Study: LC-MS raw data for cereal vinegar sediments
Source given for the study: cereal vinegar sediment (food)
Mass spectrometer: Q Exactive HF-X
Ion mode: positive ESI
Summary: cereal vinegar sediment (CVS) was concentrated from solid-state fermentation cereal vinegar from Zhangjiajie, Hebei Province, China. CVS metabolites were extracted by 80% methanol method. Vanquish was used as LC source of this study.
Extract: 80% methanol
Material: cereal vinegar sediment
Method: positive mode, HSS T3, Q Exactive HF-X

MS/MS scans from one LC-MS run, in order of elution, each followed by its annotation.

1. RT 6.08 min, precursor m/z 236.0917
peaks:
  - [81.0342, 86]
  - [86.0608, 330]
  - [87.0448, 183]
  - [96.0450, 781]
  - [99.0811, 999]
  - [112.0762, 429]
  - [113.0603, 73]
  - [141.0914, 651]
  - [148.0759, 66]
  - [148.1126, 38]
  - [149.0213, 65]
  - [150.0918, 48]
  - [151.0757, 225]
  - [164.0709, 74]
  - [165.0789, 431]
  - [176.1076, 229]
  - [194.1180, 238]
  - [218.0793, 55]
Fragments: 99.0811 C6H11O+, 96.0450 C5H6NO+. C12H14NO4+; most likely C12H13NO4 as [M+H]+. No structure assigned.

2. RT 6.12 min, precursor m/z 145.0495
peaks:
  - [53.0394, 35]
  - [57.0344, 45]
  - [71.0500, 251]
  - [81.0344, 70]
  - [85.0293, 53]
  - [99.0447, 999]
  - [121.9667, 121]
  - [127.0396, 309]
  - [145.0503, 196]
Peaks explained: 127.0396 C6H7O3+, 99.0447 C5H7O2+. Ion formula C6H9O4+; adduct and structure open.

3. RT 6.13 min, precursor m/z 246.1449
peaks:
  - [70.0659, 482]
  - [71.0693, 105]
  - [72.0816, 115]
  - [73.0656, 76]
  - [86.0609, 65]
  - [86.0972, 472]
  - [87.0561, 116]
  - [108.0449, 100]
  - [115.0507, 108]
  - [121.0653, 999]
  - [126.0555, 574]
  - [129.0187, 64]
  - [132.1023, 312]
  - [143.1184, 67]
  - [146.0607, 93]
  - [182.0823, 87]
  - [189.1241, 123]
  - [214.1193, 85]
C10H20N3O4+; most likely C10H19N3O4 as [M+H]+. No structure assigned.

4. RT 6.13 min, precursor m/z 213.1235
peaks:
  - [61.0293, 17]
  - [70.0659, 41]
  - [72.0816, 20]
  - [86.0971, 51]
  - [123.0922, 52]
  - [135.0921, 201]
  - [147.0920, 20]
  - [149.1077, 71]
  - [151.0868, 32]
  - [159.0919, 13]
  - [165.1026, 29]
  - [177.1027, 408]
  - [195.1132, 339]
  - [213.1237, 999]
Assigned ions: 195.1132 C10H15N2O2+, 177.1027 C10H13N2O+. Ion formula C10H17N2O3+; adduct and structure open.

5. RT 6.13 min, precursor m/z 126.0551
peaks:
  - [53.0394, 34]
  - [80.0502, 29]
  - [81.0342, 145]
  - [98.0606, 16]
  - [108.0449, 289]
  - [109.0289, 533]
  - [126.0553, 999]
Peaks explained: 109.0289 C6H5O2+, 108.0449 C6H6NO+, 81.0342 C5H5O+, 80.0502 C5H6N+, 53.0394 C4H5+. Ion formula C6H8NO2+; adduct and structure open.

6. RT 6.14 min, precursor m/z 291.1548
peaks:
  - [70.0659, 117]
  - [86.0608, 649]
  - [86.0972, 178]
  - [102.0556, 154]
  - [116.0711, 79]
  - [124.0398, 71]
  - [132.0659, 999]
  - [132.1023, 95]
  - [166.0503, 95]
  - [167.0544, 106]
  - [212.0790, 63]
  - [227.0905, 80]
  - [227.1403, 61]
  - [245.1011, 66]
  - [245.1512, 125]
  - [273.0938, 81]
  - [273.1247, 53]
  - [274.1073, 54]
Assigned ions: 132.0659 C5H10NO3+, 86.0972 C5H12N+, 86.0608 C4H8NO+. C12H23N2O6+; most likely C12H22N2O6 as [M+H]+. No structure assigned.

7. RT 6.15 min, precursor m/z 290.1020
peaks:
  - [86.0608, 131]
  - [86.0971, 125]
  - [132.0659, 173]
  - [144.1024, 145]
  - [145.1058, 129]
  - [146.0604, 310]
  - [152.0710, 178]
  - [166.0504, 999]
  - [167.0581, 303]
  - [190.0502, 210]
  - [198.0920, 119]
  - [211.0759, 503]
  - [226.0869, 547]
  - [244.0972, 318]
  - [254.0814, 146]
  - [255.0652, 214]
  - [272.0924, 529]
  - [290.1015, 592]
Not annotated.

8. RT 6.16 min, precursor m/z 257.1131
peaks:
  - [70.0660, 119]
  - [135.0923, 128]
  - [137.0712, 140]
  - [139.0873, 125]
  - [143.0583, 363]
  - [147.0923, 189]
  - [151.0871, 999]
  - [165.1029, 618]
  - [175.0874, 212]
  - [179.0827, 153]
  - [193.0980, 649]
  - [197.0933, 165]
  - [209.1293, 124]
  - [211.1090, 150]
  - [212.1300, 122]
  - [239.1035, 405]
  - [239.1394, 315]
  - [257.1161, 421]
C11H17N2O5+; most likely C11H16N2O5 as [M+H]+. No structure assigned.

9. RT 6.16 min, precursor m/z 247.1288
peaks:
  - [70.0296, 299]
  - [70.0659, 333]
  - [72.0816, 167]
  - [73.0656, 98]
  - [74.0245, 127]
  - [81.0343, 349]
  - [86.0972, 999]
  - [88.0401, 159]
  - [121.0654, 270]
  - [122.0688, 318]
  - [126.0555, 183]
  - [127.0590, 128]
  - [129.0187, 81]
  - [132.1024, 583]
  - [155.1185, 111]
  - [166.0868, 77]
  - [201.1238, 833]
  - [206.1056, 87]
Ion formula C10H19N2O5+; adduct and structure open.

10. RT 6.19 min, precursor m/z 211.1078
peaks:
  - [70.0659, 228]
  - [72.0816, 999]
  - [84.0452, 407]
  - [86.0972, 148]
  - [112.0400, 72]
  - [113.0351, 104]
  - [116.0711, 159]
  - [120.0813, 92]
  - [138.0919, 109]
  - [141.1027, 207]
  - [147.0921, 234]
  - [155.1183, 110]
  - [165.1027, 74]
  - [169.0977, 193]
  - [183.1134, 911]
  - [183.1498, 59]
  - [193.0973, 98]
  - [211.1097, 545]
Ion formula C10H15N2O3+; adduct and structure open.

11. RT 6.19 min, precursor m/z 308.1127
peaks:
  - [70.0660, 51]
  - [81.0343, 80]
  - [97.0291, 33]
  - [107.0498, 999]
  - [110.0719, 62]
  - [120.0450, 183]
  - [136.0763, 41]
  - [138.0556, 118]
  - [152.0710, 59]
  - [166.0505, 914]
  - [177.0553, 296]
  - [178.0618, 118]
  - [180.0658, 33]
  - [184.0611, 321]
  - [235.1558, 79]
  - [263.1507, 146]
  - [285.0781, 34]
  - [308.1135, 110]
Tentative composition C15H18NO6+.

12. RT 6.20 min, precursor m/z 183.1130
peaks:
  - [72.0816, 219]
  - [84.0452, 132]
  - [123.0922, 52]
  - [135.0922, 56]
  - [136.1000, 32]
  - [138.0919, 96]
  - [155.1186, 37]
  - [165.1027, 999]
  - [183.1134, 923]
Ion formula C9H15N2O2+; adduct and structure open.

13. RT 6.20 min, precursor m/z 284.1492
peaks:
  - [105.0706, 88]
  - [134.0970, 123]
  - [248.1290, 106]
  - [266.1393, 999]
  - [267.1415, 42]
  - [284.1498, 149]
C14H22NO5+; most likely C14H21NO5 as [M+H]+. No structure assigned.
Possible structures for C14H21NO5 [M+H]+ (probability): 0.14 3,4,5,6-tetrahydroxy-2-(2-phenylethylamino)hexanal, O=CC(NCCc1ccccc1)C(O)C(O)C(O)CO | 0.05 OCC1OC(O)(CNCCc2ccccc2)C(O)C1O (in silico) | 0.05 OC1COC(O)(CNCCc2ccccc2)C(O)C1O (in silico) | 0.03 OCC1(O)OC(CNCCc2ccccc2)C(O)C1O | 0.73 none of these

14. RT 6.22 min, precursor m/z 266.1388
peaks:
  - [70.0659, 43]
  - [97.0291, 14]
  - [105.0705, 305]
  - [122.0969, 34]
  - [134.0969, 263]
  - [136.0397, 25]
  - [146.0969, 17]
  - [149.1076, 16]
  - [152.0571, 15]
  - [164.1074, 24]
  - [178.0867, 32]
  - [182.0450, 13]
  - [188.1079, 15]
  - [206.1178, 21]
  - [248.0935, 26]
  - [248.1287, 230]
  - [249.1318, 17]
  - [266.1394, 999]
Ion formula C14H20NO4+; adduct and structure open. Possibly an in-source product of 13.

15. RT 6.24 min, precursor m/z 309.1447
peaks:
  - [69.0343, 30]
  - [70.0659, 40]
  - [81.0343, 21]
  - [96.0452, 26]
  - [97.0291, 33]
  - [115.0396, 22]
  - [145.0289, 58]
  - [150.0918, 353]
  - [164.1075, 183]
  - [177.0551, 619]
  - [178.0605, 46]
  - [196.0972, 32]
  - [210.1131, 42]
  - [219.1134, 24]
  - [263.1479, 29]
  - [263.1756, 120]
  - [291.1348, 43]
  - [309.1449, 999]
Ion formula C15H21N2O5+; adduct and structure open.

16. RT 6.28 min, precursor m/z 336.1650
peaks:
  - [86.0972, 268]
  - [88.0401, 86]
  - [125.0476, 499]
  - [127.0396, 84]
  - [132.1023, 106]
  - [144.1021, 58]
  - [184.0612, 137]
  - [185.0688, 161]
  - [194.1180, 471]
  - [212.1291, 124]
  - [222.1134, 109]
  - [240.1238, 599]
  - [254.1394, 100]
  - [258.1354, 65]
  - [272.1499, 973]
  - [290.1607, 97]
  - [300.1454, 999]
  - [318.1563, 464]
Fragment formulas: 318.1563 C14H24NO7+, 300.1454 C14H22NO6+, 272.1499 C13H22NO5+, 240.1238 C12H18NO4+, 194.1180 C11H16NO2+, 86.0972 C5H12N+. C14H26NO8+; most likely C14H25NO8 as [M+H]+. No structure assigned.

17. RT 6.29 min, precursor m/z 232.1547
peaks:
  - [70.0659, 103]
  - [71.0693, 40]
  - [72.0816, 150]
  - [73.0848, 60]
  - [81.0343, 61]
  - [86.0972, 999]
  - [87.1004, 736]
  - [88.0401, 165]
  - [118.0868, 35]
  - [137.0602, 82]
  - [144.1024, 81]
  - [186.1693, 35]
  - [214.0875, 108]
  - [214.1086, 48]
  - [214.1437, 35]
Peaks explained: 144.1024 C7H14NO2+, 137.0602 C8H9O2+, 88.0401 C3H6NO2+, 86.0972 C5H12N+, 72.0816 C4H10N+, 70.0659 C4H8N+. Ion formula C11H22NO4+; adduct and structure open. Class: Carboxylic acids and derivatives.

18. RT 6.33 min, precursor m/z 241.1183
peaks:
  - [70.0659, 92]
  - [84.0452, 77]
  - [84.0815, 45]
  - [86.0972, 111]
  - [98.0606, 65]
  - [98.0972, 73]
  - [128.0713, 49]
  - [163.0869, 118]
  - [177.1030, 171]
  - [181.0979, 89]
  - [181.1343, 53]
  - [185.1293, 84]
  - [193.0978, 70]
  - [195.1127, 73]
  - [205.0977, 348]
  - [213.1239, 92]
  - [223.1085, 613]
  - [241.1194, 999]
Main product ions: 223.1085 C11H15N2O3+, 205.0977 C11H13N2O2+, 177.1030 C10H13N2O+, 163.0869 C9H11N2O+. Ion formula C11H17N2O4+; adduct and structure open.

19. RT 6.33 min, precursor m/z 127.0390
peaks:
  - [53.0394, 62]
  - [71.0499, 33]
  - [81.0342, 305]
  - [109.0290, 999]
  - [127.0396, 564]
Ion formula C6H7O3+; adduct and structure open.

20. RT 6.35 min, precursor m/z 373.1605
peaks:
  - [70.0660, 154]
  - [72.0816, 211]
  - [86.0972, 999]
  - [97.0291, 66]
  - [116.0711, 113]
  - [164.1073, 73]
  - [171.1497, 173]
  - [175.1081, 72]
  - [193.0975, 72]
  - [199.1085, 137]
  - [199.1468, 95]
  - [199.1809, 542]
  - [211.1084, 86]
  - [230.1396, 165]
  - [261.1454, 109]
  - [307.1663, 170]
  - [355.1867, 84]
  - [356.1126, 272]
Fragments: 171.1497 C9H19N2O+, 86.0972 C5H12N+, 72.0816 C4H10N+. Formula C16H24N2O8 ([M+H]+), rings plus double bonds: 6. No structure assigned.

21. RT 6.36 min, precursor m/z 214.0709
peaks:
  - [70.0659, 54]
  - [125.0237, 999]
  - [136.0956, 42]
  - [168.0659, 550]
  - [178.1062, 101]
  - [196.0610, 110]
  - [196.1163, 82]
Fragment formulas: 196.0610 C9H10NO4+, 168.0659 C8H10NO3+, 125.0237 C6H5O3+. C9H12NO5+; most likely C9H11NO5 as [M+H]+. No structure assigned.
Possible structures for C9H11NO5 [M+H]+ (probability): 0.11 CC(NC(=O)c1ccc(CO)o1)C(=O)O (in silico) | 0.89 none of these

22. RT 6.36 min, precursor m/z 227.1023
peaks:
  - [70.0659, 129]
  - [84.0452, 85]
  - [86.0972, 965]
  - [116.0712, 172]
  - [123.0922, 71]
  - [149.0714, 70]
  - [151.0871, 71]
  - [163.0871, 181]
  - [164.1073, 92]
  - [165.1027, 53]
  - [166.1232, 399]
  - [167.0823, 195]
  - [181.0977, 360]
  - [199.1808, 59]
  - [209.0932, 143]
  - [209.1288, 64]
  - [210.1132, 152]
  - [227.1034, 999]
Ion formula C10H15N2O4+; adduct and structure open.

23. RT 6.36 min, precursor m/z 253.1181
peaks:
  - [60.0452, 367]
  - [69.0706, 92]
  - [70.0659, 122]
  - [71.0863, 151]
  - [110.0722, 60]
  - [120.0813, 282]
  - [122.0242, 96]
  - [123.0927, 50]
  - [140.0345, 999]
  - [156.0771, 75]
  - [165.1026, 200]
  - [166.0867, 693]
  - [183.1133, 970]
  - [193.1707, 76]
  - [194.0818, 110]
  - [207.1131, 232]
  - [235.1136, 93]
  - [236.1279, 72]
Ion formula C12H17N2O4+; adduct and structure open. Another ion of the same compound would help confirm this.

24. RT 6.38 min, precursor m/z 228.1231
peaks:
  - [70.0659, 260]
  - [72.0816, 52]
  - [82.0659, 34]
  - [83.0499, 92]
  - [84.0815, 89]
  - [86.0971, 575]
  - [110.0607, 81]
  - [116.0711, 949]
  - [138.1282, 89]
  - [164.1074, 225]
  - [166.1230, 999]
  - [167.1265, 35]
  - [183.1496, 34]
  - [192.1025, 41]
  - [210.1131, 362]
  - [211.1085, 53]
Ion formula C11H18NO4+; adduct and structure open.

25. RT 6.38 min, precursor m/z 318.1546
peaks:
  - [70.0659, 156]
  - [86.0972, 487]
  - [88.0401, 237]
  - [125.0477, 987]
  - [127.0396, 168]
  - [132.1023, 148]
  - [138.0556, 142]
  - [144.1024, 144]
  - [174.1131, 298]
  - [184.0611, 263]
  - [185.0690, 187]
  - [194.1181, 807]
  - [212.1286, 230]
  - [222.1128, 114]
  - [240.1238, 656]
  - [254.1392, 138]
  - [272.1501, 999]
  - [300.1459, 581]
Ion formula C14H24NO7+; adduct and structure open.

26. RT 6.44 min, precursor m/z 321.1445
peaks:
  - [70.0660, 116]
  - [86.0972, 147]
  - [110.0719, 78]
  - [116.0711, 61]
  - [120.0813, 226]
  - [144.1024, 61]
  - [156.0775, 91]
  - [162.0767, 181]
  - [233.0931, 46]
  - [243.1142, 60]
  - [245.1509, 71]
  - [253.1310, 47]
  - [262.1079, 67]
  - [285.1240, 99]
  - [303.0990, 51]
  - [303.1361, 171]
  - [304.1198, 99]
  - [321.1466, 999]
Ion formula C16H21N2O5+; adduct and structure open.

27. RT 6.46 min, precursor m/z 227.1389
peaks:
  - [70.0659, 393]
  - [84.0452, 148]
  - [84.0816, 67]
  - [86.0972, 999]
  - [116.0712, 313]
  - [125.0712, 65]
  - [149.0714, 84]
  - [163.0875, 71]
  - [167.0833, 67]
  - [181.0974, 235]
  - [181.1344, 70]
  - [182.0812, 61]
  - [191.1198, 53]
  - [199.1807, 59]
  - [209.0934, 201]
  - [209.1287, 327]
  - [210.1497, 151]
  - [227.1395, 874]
Main product ions: 209.1287 C11H17N2O2+, 116.0712 C5H10NO2+, 86.0972 C5H12N+, 70.0659 C4H8N+. Ion formula C11H19N2O3+; adduct and structure open.

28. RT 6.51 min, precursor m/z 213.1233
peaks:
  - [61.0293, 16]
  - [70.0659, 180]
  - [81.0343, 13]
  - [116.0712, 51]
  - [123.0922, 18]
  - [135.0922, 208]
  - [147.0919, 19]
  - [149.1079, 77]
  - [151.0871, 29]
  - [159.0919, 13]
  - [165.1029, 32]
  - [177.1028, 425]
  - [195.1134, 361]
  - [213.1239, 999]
Peaks explained: 195.1134 C10H15N2O2+, 177.1028 C10H13N2O+, 135.0922 C8H11N2+. Ion formula C10H17N2O3+; adduct and structure open. Class: Diazines. Possibly formed in the source.

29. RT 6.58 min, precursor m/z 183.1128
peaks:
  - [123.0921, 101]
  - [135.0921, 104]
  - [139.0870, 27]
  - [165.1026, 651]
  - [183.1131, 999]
Ion formula C9H15N2O2+; adduct and structure open.
